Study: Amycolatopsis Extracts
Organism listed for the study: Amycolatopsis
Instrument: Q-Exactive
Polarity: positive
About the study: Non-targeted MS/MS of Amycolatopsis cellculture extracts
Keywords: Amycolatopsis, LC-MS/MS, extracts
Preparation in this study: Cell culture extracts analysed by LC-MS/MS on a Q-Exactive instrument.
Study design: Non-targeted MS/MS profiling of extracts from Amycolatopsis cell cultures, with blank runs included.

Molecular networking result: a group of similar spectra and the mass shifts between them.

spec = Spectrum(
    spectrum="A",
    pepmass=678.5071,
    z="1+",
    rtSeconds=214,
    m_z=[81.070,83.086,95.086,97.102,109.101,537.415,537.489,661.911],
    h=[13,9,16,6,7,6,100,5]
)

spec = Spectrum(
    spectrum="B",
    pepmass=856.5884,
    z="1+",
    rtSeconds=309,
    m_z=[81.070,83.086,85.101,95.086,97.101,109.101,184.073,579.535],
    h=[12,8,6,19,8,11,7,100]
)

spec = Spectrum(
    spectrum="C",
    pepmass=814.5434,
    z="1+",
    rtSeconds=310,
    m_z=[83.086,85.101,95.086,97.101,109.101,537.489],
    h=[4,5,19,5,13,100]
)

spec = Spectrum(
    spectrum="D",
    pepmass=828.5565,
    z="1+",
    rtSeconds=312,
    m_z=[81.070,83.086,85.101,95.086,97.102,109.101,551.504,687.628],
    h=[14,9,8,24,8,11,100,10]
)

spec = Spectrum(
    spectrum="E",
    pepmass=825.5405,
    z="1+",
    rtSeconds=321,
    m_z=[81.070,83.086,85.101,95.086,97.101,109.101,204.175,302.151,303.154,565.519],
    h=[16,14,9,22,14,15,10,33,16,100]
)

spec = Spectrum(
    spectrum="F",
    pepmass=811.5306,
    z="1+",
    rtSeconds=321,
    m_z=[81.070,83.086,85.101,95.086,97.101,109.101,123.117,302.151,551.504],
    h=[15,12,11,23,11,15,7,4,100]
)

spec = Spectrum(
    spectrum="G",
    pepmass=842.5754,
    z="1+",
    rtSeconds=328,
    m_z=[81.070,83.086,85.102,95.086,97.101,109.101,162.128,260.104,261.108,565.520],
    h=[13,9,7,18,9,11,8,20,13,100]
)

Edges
D = F +H3N (17.026)
D = C +CH2 (14.013)
B = D +C2H4 (28.032)
G = D +CH2 (14.019)
E = F +CH2 (14.010)
C = A +C4H8O5 (136.036)

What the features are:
D: Peaks explained: 551.504 C35H67O4+, 109.101 C8H13+, 95.086 C7H11+, 81.070 C6H9+. Fragments are those of a phosphatidylinositol. Mass fits PI 32:0, C41H79O13P, as [M+NH4]+. Only the total of carbons and double bonds is known.
F: C41H80O13P+; most likely C41H79O13P as [M+H]+. No structure assigned. Class: Glycerophospholipids.
C: [M+NH4]+ of PI 31:0, C40H77O13P (rule-based lipid annotation).
B: Level 3: PI 34:0 | C43H83O13P | [M+NH4]+.
G: PI 33:0, C42H81O13P, [M+NH4]+; phosphatidylinositol by its class-specific fragments. Only the total of carbons and double bonds is known.
E: [M+H]+ of PI 33:0, C42H81O13P.
A: Level 3: PE 31:0 | C36H72NO8P | [M+H]+.
